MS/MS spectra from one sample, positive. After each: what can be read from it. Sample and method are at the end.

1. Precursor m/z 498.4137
(137.096, 4)(C9H13O+) (165.091, 65)(C10H13O2+)
(193.086, 21)(C11H13O3+) (211.096, 25)(C11H15O4+)
(312.367, 4) (372.979, 8)
(438.329, 4) (463.379, 100)(C29H51O4+ (H2O + NH3 lost))
(481.396, 4) (498.413, 39)(C29H56NO5+ (precursor))
-> Likely formula C29H52O5 ([M+NH4]+, ion C29H56NO5+). (p = 0.97). Retention time: 5.4 min.

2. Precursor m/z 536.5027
(256.258, 3) (262.253, 66)(C18H32N+)
(280.265, 9)(C18H34NO+) (488.471, 3)
(500.472, 4) (500.497, 3)
(518.495, 100)(C34H64NO2+ (H2O lost)) (536.504, 34)(C34H66NO3+ (precursor))
-> Likely formula C34H65NO3 ([M+H]+, ion C34H66NO3+). Likely class: Sphingolipids. (p = 0.99). Retention time: 6.4 min.

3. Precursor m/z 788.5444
(265.253, 4) (339.290, 4)(C21H39O3+)
(352.285, 5)(C21H38NO3+) (601.612, 2)
(603.534, 100)(C39H71O4+ (C3H8NO6P lost)) (647.504, 16)
(788.543, 34)(C42H79NO10P+ (precursor))
-> Fragments are those of a phosphatidylserine. Mass fits PS 36:2, C42H78NO10P, as [M+H]+. Retention time: 5.9 min.

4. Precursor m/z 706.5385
(86.098, 2) (125.000, 5)(C2H6O4P+)
(184.073, 42)(C5H15NO4P+) (184.857, 2)
(184.962, 3) (185.168, 2)
(468.309, 2)(C22H47NO7P+) (496.341, 2)(C24H51NO7P+)
(704.287, 7) (706.538, 100)(C38H77NO8P+ (precursor))
-> Lipid: PC 30:0 (C38H76NO8P, [M+H]+). Only the total of carbons and double bonds is known. Retention time: 5.9 min.

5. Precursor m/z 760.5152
(184.073, 10) (370.371, 2)
(575.504, 100)(C37H67O4+ (C3H8NO6P lost)) (760.514, 62)(C40H75NO10P+ (precursor))
-> [M+H]+ of PS 34:2, C40H74NO10P (rule-based lipid annotation). Sum composition; the individual chains are not resolved. Retention time: 5.3 min.

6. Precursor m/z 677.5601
(184.073, 30)(C5H15NO4P+) (312.361, 12)(C21H46N+)
(313.364, 1) (313.384, 1)
(399.362, 1) (417.227, 1)
(473.297, 1) (621.368, 2)
(675.352, 1) (677.557, 100)(C37H78N2O6P+ (precursor))
-> SM 32:0;O2, C37H77N2O6P, [M+H]+; sphingomyelin by its class-specific fragments. Only the total of carbons and double bonds is known. Retention time: 5.4 min.

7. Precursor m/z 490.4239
(100.113, 2) (282.316, 34)(C19H40N+)
(324.326, 9)(C21H42NO+ (C10H14O2 lost)) (472.416, 72)(C31H54NO2+ (H2O lost))
(473.320, 3) (490.427, 100)(C31H56NO3+ (precursor))
-> Ion formula C31H56NO3+; adduct and structure open. (p = 0.98). Retention time: 5.8 min.

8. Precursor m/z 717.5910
(86.098, 2) (125.000, 5)(C2H6O4P+)
(184.074, 73)(C5H15NO4P+) (699.582, 11)(C40H80N2O5P+ (H2O lost))
(715.299, 5) (717.591, 100)(C40H82N2O6P+ (precursor))
-> sphingomyelin; SM 35:1;O2; C40H81N2O6P; [M+H]+. Only the total of carbons and double bonds is known. Retention time: 6.2 min.

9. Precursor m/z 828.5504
(146.982, 1) (623.507, 1)
(645.486, 15) (769.479, 17)(C43H71NaO8P+ (C3H9N lost))
(825.906, 1) (828.552, 100)(C46H80NNaO8P+ (precursor))
-> Likely formula C46H80NO8P ([M+Na]+, ion C46H80NNaO8P+). (p = 0.92). Retention time: 6.2 min.

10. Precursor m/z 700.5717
(252.270, 3) (264.269, 37)(C18H34N+)
(282.280, 4) (490.503, 2)
(502.497, 13)(C34H64NO+ (C6H14O7 lost)) (504.516, 3)
(520.509, 46)(C34H66NO2+ (C6H12O6 lost)) (538.518, 6)(C34H68NO3+ (C6H10O5 lost))
(682.562, 100)(C40H76NO7+ (H2O lost)) (700.571, 50)(C40H78NO8+ (precursor))
-> Lipid: HexCer 18:1;O2/16:0 (C40H77NO8, [M+H]+). Retention time: 6.1 min.

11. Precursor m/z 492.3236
(102.128, 6) (251.046, 15)(C12H12O4P+)
(307.108, 29)(C16H20O4P+ (C12H27N lost)) (363.172, 69)(C20H28O4P+ (C8H19N lost))
(419.235, 51)(C24H36O4P+ (C4H11N lost)) (474.421, 3)
(475.298, 100)(C28H44O4P+ (NH3 lost)) (492.324, 33)(C28H47NO4P+ (precursor))
-> Likely formula C28H43O4P ([M+NH4]+, ion C28H47NO4P+). Likely class: Organic phosphoric acids and derivatives. (p = 0.94). Retention time: 5.7 min.
Candidates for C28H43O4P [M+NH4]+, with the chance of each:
bis(2,4-ditert-butylphenyl) hydrogen phosphate, CC(C)(C)c1ccc(OP(=O)(O)Oc2ccc(C(C)(C)C)cc2C(C)(C)C)c(C(C)(C)C)c1 (0.63)
other (0.37)

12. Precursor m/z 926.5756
(649.519, 100) (839.465, 2)
(909.552, 13)(C49H82O13P+ (NH3 lost)) (926.582, 20)(C49H85NO13P+ (precursor))
-> phosphatidylinositol; PI 40:7; C49H81O13P; [M+NH4]+. Retention time: 5.3 min.

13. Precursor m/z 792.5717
(184.074, 7) (493.390, 7)(C30H53O5+)
(603.537, 95)(C39H71O4+ (C3H12NO6P lost)) (605.541, 7)
(607.550, 13) (651.532, 10)(C36H76O7P+ (C6H7NO3 lost))
(733.565, 7) (734.561, 46)
(775.553, 12)(C42H80O10P+ (NH3 lost)) (792.562, 100)
-> [M+NH4]+ of PG 36:2, C42H79O10P (rule-based lipid annotation). Retention time: 6.0 min.

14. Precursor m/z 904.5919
(341.305, 6)(C21H41O3+) (627.535, 100)(C41H71O4+)
(887.567, 18)(C47H84O13P+ (NH3 lost)) (904.593, 17)(C47H87NO13P+ (precursor))
-> Likely formula C47H83O13P ([M+NH4]+, ion C47H87NO13P+). (p = 0.99). Retention time: 5.9 min.

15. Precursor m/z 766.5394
(413.271, 2) (467.376, 5)
(577.520, 35)(C37H69O4+ (C6H8NO4P lost)) (590.375, 2)
(608.410, 3)(C34H59NO6P+ (C9H18O2 lost)) (623.504, 32)
(625.518, 20) (749.513, 5)(C43H74O8P+ (NH3 lost))
(749.545, 4) (766.540, 100)(C43H77NO8P+ (precursor))
-> PE 38:5, C43H76NO8P, [M+H]+; phosphatidylethanolamine by its class-specific fragments. Retention time: 5.8 min.

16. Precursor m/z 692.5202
(124.999, 1) (184.072, 24)(C9H12O4+•)
(301.144, 4)(C18H21O4+) (302.144, 2)
(413.270, 7) (414.269, 10)
(549.485, 11)(C35H65O4+ (C2H10NO4P lost)) (577.522, 4)
(675.502, 1) (692.521, 100)(C37H75NO8P+ (precursor))
-> Lipid: PC 29:0 (C37H74NO8P, [M+H]+). Retention time: 5.6 min.

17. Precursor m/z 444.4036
(71.088, 2) (121.102, 5)(C9H13+)
(139.112, 14)(C9H15O+) (185.117, 79)(C10H17O3+)
(203.129, 7)(C10H19O4+) (297.245, 14)
(298.309, 4) (315.256, 20)
(427.379, 100)(C26H51O4+ (NH3 lost)) (444.399, 40)
-> Likely formula C26H50O4 ([M+NH4]+, ion C26H54NO4+). Likely class: Fatty Acyls. (p = 1.00). Retention time: 5.7 min.
Candidates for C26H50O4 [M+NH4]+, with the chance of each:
Dioctyl sebacate, CCCCCCCCOC(=O)CCCCCCCCC(=O)OCCCCCCCC (0.30)
bis (2ethylhexyl) sebacate, CCCCC(CC)COC(=O)CCCCCCCCC(=O)OCC(CC)CCCC (0.09)
bis(6-methylheptyl) decanedioate, CC(C)CCCCCOC(=O)CCCCCCCCC(=O)OCCCCCC(C)C (0.07)
other (0.54)

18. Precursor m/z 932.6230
(655.566, 100)(C43H75O4+) (758.573, 16)(C42H81NO8P+ (C7H10O5 lost))
(915.593, 12)(C49H88O13P+ (NH3 lost)) (915.643, 3)
(932.634, 19)
-> Lipid: PI 40:4 (C49H87O13P, [M+NH4]+). Retention time: 6.3 min.

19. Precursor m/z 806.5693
(86.098, 1) (125.000, 2)(C2H6O4P+)
(184.073, 20)(C5H15NO4P+) (184.962, 1)
(496.340, 1) (550.330, 1)
(623.501, 1) (803.997, 4)
(806.569, 100)(C46H81NO8P+ (precursor))
-> Level 3: PC 38:6 | C46H80NO8P | [M+H]+. Retention time: 6.1 min.

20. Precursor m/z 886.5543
(385.273, 90) (387.290, 100)(C25H39O3+)
(697.516, 5) (697.540, 8)
(826.506, 7)(C47H73NO9P+ (C3H8O lost)) (833.514, 8)(C50H74O8P+ (2 H2O + NH3 lost))
(851.502, 18) (851.535, 17)
(869.530, 53)(C50H78O10P+ (NH3 lost)) (886.560, 99)(C50H81NO10P+ (precursor))
-> Likely formula C50H77O10P ([M+NH4]+, ion C50H81NO10P+). Likely class: Glycerophospholipids. (p = 0.96). Retention time: 5.0 min.

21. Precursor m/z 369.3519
(135.117, 18)(C10H15+) (147.117, 32)(C11H15+)
(149.132, 14)(C11H17+) (161.132, 36)(C12H17+)
(175.148, 18)(C13H19+ (C14H26 lost)) (215.180, 14)(C16H23+ (C11H22 lost))
(243.211, 16)(C18H27+ (C9H18 lost)) (259.243, 13)(C19H31+ (C8H14 lost))
(287.275, 12)(C21H35+ (C6H10 lost)) (369.352, 100)(C27H45+ (precursor))
-> Ion formula C27H45+; adduct and structure open. Likely class: Steroids and steroid derivatives. (p = 1.00). Retention time: 6.0 min.

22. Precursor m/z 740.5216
(313.274, 11)(C19H37O3+) (599.503, 100)(C39H67O4+ (C2H8NO4P lost))
(740.522, 60)(C41H75NO8P+ (precursor))
-> Ion formula C41H75NO8P+; adduct and structure open. Likely class: Glycerophospholipids. (p = 1.00). Retention time: 6.4 min.

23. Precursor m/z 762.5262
(184.073, 7) (577.520, 100)(C37H69O4+ (C3H8NO6P lost))
(621.490, 3) (703.575, 3)
(704.581, 32) (762.530, 54)(C40H77NO10P+ (precursor))
-> Level 3: PS 34:1 | C40H76NO10P | [M+H]+. Retention time: 5.8 min.

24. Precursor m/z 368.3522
(70.066, 2) (282.316, 83)(C19H40N+ (C4H6O2 lost))
(308.331, 11)(C21H42N+ (C2H4O2 lost)) (312.328, 3)
(324.325, 2) (326.343, 46)(C21H44NO+ (C2H2O lost))
(368.353, 100)(C23H46NO2+ (precursor))
-> Ion formula C23H46NO2+; adduct and structure open. (p = 0.98). Retention time: 5.5 min.

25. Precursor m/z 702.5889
(256.264, 3)(C16H34NO+) (266.285, 3)(C18H36N+)
(284.295, 6)(C18H38NO+) (302.305, 3)
(504.517, 5) (522.524, 72)(C34H68NO2+ (C6H12O6 lost))
(540.535, 100)(C34H70NO3+ (C6H10O5 lost)) (684.593, 2)
(702.588, 75)(C40H80NO8+ (precursor))
-> C40H79NO8, [M+H]+: HexCer 34:0;O2 or an isomer (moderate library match). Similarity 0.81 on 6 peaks. Retention time: 6.4 min.

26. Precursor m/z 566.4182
(62.062, 1) (394.393, 1)
(394.413, 4) (425.401, 38)(C27H53O3+ (C2H8NO4P lost))
(505.365, 5)(C27H54O6P+ (C2H7NO lost)) (508.436, 1)
(548.407, 15)(C29H59NO6P+ (H2O lost)) (566.421, 100)(C29H61NO7P+ (precursor))
-> LPE 24:0, C29H60NO7P, [M+H]+; lysophosphatidylethanolamine by its class-specific fragments. Retention time: 5.3 min.

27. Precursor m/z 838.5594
(339.289, 100)(C21H39O3+) (385.274, 52)(C25H37O3+)
(649.520, 6) (653.548, 2)
(695.509, 4) (785.516, 4)(C46H74O8P+ (2 H2O + NH3 lost))
(803.521, 16)(C46H76O9P+ (H2O + NH3 lost)) (821.539, 37)
(838.559, 64)(C46H81NO10P+ (precursor))
-> Best ion formula, uncertain: C46H81NO10P+. Retention time: 5.1 min.

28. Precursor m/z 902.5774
(339.291, 5)(C21H39O3+) (625.520, 100)
(885.553, 16)(C47H82O13P+ (NH3 lost)) (902.575, 24)(C47H85NO13P+ (precursor))
-> Likely formula C47H81O13P ([M+NH4]+, ion C47H85NO13P+). (p = 1.00). Retention time: 5.4 min.

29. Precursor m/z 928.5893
(651.536, 100) (911.568, 15)(C49H84O13P+ (NH3 lost))
(928.600, 14)(C49H87NO13P+ (precursor))
-> Level 3: PI 40:6 | C49H83O13P | [M+NH4]+. Retention time: 5.8 min.

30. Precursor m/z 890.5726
(327.291, 5)(C20H39O3+) (613.521, 100)(C40H69O4+)
(873.549, 17)(C46H82O13P+ (NH3 lost)) (890.572, 25)(C46H85NO13P+ (precursor))
-> Likely formula C46H81O13P ([M+NH4]+, ion C46H85NO13P+). Likely class: Glycerophospholipids. (p = 0.99). Retention time: 5.6 min.

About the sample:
Sample origin: Mus musculus
Sample metadata: material: dorsal root ganglia; treatment: high-fat diet plus streptozotocin; strain: C57BL/6; time: 16 weeks of age
Study: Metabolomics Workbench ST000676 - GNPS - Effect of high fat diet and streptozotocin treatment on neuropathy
